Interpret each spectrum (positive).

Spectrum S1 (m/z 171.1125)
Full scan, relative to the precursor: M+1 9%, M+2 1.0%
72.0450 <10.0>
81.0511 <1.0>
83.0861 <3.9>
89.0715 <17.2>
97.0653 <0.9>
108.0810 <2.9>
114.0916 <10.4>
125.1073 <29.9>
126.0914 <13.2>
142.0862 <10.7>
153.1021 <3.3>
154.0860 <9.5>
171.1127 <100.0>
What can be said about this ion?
The ion is C8H15N2O2+. RT 23.7 min. Collision energy 35.
Fragment ions: 72.0450: C3H6NO+ | 83.0861: C6H11+ | 89.0715: C3H9N2O+ | 108.0810: C7H10N+ | 114.0916: C6H12NO+ | 125.1073: C7H13N2+ | 126.0914: C7H12NO+ | 142.0862: C7H12NO2+ | 153.1021: C8H13N2O+ | 154.0860: C8H12NO2+ | 171.1127: C8H15N2O2+ (precursor)
Structure candidates for C8H14N2O2 [M+H]+, most likely first: 1,5-diazecane-2,6-dione, O=C1CCCCNC(=O)CCN1 0.10 | not listed 0.90

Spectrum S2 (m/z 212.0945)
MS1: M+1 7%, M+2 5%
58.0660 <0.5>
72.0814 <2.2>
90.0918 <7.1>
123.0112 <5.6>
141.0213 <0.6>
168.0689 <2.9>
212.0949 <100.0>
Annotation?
The ion is C7H18NO4S+. RT 23.8 min. Collision energy 35.
Fragment ions: 58.0660: C3H8N+ | 72.0814: C4H10N+ | 90.0918: C4H12NO+ | 123.0112: C3H7O3S+ | 141.0213: C3H9O4S+ | 168.0689: C5H14NO3S+ | 212.0949: C7H18NO4S+ (precursor)

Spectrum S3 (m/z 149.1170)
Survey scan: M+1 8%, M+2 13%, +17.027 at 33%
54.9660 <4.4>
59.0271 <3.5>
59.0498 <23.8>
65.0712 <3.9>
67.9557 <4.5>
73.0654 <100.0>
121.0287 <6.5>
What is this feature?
Ion C7H17O3+, likely [M+H]+ of C7H16O3; structure open. RT 23.9 min. Collision energy 35.
Fragment ions: 59.0498: C3H7O+ | 73.0654: C4H9O+
Structure candidates for C7H16O3 [M+H]+, most likely first: 1-(1-methoxypropan-2-yloxy)propan-2-ol, COCC(C)OCC(C)O 0.21 | 2-(2-methoxypropoxy)propan-1-ol, COC(C)COC(C)CO 0.03 | not listed 0.76

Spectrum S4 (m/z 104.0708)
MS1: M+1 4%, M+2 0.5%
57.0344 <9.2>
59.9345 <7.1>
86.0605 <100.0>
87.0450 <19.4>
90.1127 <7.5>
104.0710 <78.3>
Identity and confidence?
The ion is C4H10NO2+. RT 23.9 min. Collision energy 35.
Fragment ions: 57.0344: C3H5O+ | 86.0605: C4H8NO+ | 87.0450: C4H7O2+ | 104.0710: C4H10NO2+ (precursor)
Structure candidates for C4H9NO2 [M+H]+, most likely first: HBA, CC(O)CC(N)=O 0.06 | amino(oxetan-3-yl)methanol, NC(O)C1COC1 0.04 | 3-amino-2-hydroxybutanal, CC(N)C(O)C=O 0.04 | not listed 0.86

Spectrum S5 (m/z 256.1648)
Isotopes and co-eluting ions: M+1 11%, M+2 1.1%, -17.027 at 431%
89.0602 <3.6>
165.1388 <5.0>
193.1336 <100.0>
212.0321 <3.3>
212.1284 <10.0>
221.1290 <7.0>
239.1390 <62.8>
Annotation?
Ion C12H22N3O3+, likely [M+NH4]+ of C12H18N2O3; structure open. RT 23.9 min. Collision energy 35.
Fragment ions: 165.1388: C10H17N2+ | 193.1336: C11H17N2O+ | 212.1284: C11H18NO3+ | 221.1290: C12H17N2O2+ | 239.1390: C12H19N2O3+

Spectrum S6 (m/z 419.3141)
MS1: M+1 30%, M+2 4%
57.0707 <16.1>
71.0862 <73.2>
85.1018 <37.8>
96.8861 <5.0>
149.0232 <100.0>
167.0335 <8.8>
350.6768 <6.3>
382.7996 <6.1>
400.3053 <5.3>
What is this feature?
The ion is C26H43O4+. RT 24.0 min. Collision energy 35.
Fragment ions: 57.0707: C4H9+ | 71.0862: C5H11+ | 85.1018: C6H13+ | 149.0232: C8H5O3+ | 167.0335: C8H7O4+

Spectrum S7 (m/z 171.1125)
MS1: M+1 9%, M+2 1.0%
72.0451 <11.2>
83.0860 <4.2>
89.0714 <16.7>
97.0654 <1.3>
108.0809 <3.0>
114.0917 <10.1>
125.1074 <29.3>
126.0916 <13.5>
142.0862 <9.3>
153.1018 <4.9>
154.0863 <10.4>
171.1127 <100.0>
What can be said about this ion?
The ion is C8H15N2O2+. RT 24.1 min. Collision energy 35.
Fragment ions: 72.0451: C3H6NO+ | 83.0860: C6H11+ | 89.0714: C3H9N2O+ | 97.0654: C6H9O+ | 108.0809: C7H10N+ | 114.0917: C6H12NO+ | 125.1074: C7H13N2+ | 126.0916: C7H12NO+ | 142.0862: C7H12NO2+ | 153.1018: C8H13N2O+ | 154.0863: C8H12NO2+ | 171.1127: C8H15N2O2+ (precursor)
Structure candidates for C8H14N2O2 [M+H]+, most likely first: 1,5-diazecane-2,6-dione, O=C1CCCCNC(=O)CCN1 0.10 | not listed 0.90

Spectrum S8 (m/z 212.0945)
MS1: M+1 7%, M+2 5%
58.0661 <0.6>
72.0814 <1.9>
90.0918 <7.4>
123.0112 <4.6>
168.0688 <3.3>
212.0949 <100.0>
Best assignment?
The ion is C7H18NO4S+. RT 24.1 min. Collision energy 35.
Fragment ions: 58.0661: C3H8N+ | 72.0814: C4H10N+ | 90.0918: C4H12NO+ | 123.0112: C3H7O3S+ | 168.0688: C5H14NO3S+ | 212.0949: C7H18NO4S+ (precursor)

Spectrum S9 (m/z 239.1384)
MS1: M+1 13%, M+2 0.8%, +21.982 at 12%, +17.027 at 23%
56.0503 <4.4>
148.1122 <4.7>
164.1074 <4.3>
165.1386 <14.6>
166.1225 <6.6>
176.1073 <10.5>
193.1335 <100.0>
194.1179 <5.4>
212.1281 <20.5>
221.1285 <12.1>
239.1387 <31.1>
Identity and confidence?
The ion is C12H19N2O3+. RT 24.2 min. Collision energy 35.
Fragment ions: 56.0503: C3H6N+ | 148.1122: C10H14N+ | 164.1074: C10H14NO+ | 165.1386: C10H17N2+ | 166.1225: C10H16NO+ | 176.1073: C11H14NO+ | 193.1335: C11H17N2O+ | 194.1179: C11H16NO2+ | 212.1281: C11H18NO3+ | 221.1285: C12H17N2O2+ | 239.1387: C12H19N2O3+ (precursor)
Structure candidates for C12H18N2O3 [M+H]+, most likely first: O=C(O)C1C2CNCC(C2)C2CCCC(=O)N21 0.04 | 2-amino-6-(2-formyl-5-methylpyrrol-1-yl)hexanoic acid, Cc1ccc(C=O)n1CCCCC(N)C(=O)O (in silico) 0.04 | O=C(O)C1CC2(CN1)CC1(CCCC1)NC2=O 0.03 | not listed 0.89

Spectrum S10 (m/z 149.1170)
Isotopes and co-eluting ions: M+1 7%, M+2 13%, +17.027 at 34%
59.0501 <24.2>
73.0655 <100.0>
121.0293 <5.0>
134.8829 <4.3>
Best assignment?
Ion C7H17O3+, likely [M+H]+ of C7H16O3; structure open. RT 24.3 min. Collision energy 35.
Fragment ions: 59.0501: C3H7O+ | 73.0655: C4H9O+
Structure candidates for C7H16O3 [M+H]+, most likely first: 1-(1-methoxypropan-2-yloxy)propan-2-ol, COCC(C)OCC(C)O 0.21 | 2-(2-methoxypropoxy)propan-1-ol, COC(C)COC(C)CO 0.03 | not listed 0.76

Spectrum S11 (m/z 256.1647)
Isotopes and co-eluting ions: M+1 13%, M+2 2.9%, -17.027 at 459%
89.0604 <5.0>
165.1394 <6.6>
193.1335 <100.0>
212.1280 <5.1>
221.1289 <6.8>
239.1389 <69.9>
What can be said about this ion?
Ion C12H22N3O3+, likely [M+NH4]+ of C12H18N2O3; structure open. RT 24.3 min. Collision energy 35.
Fragment ions: 165.1394: C10H17N2+ | 193.1335: C11H17N2O+ | 212.1280: C11H18NO3+ | 221.1289: C12H17N2O2+ | 239.1389: C12H19N2O3+

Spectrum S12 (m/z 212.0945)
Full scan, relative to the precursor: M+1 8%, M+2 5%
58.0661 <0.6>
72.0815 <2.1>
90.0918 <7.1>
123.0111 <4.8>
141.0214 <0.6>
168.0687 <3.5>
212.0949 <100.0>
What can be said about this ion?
The ion is C7H18NO4S+. RT 24.5 min. Collision energy 35.
Fragment ions: 58.0661: C3H8N+ | 72.0815: C4H10N+ | 90.0918: C4H12NO+ | 123.0111: C3H7O3S+ | 141.0214: C3H9O4S+ | 168.0687: C5H14NO3S+ | 212.0949: C7H18NO4S+ (precursor)

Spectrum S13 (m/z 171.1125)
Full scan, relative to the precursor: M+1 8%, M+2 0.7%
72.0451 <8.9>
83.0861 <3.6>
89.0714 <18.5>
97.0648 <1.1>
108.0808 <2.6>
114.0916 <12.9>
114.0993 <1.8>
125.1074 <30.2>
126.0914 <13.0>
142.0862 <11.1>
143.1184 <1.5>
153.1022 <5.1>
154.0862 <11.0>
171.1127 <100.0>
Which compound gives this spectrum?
The ion is C8H15N2O2+. RT 24.6 min. Collision energy 35.
Fragment ions: 72.0451: C3H6NO+ | 83.0861: C6H11+ | 89.0714: C3H9N2O+ | 108.0808: C7H10N+ | 114.0916: C6H12NO+ | 125.1074: C7H13N2+ | 126.0914: C7H12NO+ | 142.0862: C7H12NO2+ | 143.1184: C7H15N2O+ | 153.1022: C8H13N2O+ | 154.0862: C8H12NO2+ | 171.1127: C8H15N2O2+ (precursor)
Structure candidates for C8H14N2O2 [M+H]+, most likely first: 1,5-diazecane-2,6-dione, O=C1CCCCNC(=O)CCN1 0.10 | not listed 0.90

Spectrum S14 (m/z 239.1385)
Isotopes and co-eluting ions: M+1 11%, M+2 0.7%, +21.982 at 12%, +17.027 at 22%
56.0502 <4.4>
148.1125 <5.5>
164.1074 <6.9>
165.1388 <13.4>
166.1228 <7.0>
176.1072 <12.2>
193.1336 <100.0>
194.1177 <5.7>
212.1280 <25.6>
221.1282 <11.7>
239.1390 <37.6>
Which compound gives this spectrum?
The ion is C12H19N2O3+. RT 24.6 min. Collision energy 35.
Fragment ions: 56.0502: C3H6N+ | 148.1125: C10H14N+ | 164.1074: C10H14NO+ | 165.1388: C10H17N2+ | 166.1228: C10H16NO+ | 176.1072: C11H14NO+ | 193.1336: C11H17N2O+ | 194.1177: C11H16NO2+ | 212.1280: C11H18NO3+ | 221.1282: C12H17N2O2+ | 239.1390: C12H19N2O3+ (precursor)
Structure candidates for C12H18N2O3 [M+H]+, most likely first: O=C(O)C1C2CNCC(C2)C2CCCC(=O)N21 0.04 | 2-amino-6-(2-formyl-5-methylpyrrol-1-yl)hexanoic acid, Cc1ccc(C=O)n1CCCCC(N)C(=O)O (in silico) 0.04 | O=C(O)C1CC2(CN1)CC1(CCCC1)NC2=O 0.03 | not listed 0.89

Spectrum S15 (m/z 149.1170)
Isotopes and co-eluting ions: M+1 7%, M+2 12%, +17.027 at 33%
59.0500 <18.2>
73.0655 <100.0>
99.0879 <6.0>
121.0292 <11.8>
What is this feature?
Ion C7H17O3+, likely [M+H]+ of C7H16O3; structure open. Class: Organooxygen compounds. RT 24.6 min. Collision energy 35.
Fragment ions: 59.0500: C3H7O+ | 73.0655: C4H9O+
Structure candidates for C7H16O3 [M+H]+, most likely first: 1-(1-methoxypropan-2-yloxy)propan-2-ol, COCC(C)OCC(C)O 0.21 | 2-(2-methoxypropoxy)propan-1-ol, COC(C)COC(C)CO 0.03 | not listed 0.76

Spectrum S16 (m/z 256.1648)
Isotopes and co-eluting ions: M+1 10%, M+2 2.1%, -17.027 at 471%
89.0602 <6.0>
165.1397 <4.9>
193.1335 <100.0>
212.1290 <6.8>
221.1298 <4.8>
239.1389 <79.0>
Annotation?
Ion C12H22N3O3+, likely [M+NH4]+ of C12H18N2O3; structure open. RT 24.8 min. Collision energy 35.
Fragment ions: 165.1397: C10H17N2+ | 193.1335: C11H17N2O+ | 212.1290: C11H18NO3+ | 221.1298: C12H17N2O2+ | 239.1389: C12H19N2O3+

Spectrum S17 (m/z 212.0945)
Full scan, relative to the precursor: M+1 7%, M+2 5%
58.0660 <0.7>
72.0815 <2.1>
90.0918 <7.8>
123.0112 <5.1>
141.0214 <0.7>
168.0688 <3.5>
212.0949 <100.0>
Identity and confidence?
The ion is C7H18NO4S+. RT 24.9 min. Collision energy 35.
Fragment ions: 58.0660: C3H8N+ | 72.0815: C4H10N+ | 90.0918: C4H12NO+ | 123.0112: C3H7O3S+ | 141.0214: C3H9O4S+ | 168.0688: C5H14NO3S+ | 212.0949: C7H18NO4S+ (precursor)

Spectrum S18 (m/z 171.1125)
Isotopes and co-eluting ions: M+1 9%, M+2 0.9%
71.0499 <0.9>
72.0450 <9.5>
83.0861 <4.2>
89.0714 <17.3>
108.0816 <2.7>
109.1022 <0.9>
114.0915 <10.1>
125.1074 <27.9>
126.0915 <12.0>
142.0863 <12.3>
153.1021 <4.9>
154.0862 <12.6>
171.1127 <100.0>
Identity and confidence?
The ion is C8H15N2O2+. RT 24.9 min. Collision energy 35.
Fragment ions: 72.0450: C3H6NO+ | 83.0861: C6H11+ | 89.0714: C3H9N2O+ | 108.0816: C7H10N+ | 114.0915: C6H12NO+ | 125.1074: C7H13N2+ | 126.0915: C7H12NO+ | 142.0863: C7H12NO2+ | 153.1021: C8H13N2O+ | 154.0862: C8H12NO2+ | 171.1127: C8H15N2O2+ (precursor)
Structure candidates for C8H14N2O2 [M+H]+, most likely first: 1,5-diazecane-2,6-dione, O=C1CCCCNC(=O)CCN1 0.10 | not listed 0.90

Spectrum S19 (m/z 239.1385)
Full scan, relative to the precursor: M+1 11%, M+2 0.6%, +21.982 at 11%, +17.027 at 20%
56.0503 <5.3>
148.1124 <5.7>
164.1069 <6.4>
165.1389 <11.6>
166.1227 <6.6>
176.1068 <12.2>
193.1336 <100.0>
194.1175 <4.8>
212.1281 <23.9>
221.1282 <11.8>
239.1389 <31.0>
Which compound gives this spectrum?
The ion is C12H19N2O3+. RT 24.9 min. Collision energy 35.
Fragment ions: 56.0503: C3H6N+ | 148.1124: C10H14N+ | 164.1069: C10H14NO+ | 165.1389: C10H17N2+ | 166.1227: C10H16NO+ | 176.1068: C11H14NO+ | 193.1336: C11H17N2O+ | 194.1175: C11H16NO2+ | 212.1281: C11H18NO3+ | 221.1282: C12H17N2O2+ | 239.1389: C12H19N2O3+ (precursor)
Structure candidates for C12H18N2O3 [M+H]+, most likely first: O=C(O)C1C2CNCC(C2)C2CCCC(=O)N21 0.04 | 2-amino-6-(2-formyl-5-methylpyrrol-1-yl)hexanoic acid, Cc1ccc(C=O)n1CCCCC(N)C(=O)O (in silico) 0.04 | O=C(O)C1CC2(CN1)CC1(CCCC1)NC2=O 0.03 | not listed 0.89

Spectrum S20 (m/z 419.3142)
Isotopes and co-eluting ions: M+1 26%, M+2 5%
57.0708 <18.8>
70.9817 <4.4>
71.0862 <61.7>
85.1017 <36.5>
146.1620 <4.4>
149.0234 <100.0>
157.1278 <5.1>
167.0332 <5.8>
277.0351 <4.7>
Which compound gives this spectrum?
Formula only (level 4): ion C26H43O4+; adduct uncertain. RT 25.0 min. Collision energy 35.
Fragment ions: 57.0708: C4H9+ | 71.0862: C5H11+ | 85.1017: C6H13+ | 149.0234: C8H5O3+ | 167.0332: C8H7O4+

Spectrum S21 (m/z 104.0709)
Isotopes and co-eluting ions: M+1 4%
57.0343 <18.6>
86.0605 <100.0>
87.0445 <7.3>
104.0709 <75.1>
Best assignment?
The ion is C4H10NO2+. RT 25.1 min. Collision energy 35.
Fragment ions: 57.0343: C3H5O+ | 86.0605: C4H8NO+ | 87.0445: C4H7O2+ | 104.0709: C4H10NO2+ (precursor)
Structure candidates for C4H9NO2 [M+H]+, most likely first: HBA, CC(O)CC(N)=O 0.06 | amino(oxetan-3-yl)methanol, NC(O)C1COC1 0.04 | 3-amino-2-hydroxybutanal, CC(N)C(O)C=O 0.04 | not listed 0.86

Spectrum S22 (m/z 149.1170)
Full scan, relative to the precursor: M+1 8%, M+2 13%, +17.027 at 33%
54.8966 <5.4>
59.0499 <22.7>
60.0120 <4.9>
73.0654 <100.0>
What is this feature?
The ion is C7H17O3+. RT 25.1 min. Collision energy 35.
Fragment ions: 59.0499: C3H7O+ | 73.0654: C4H9O+

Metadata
Species: Mus musculus
MS platform: Thermo Q Exactive Orbitrap
Preparation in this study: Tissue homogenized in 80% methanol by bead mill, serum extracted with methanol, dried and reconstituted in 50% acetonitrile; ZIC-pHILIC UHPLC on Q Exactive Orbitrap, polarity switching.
Run details: genotype: wild type dam; treatment: 13C-glucose infusion of dam for 3 hours; material: fetal brain; health: normal pregnancy (euglycemic); time: embryonic day 15
Data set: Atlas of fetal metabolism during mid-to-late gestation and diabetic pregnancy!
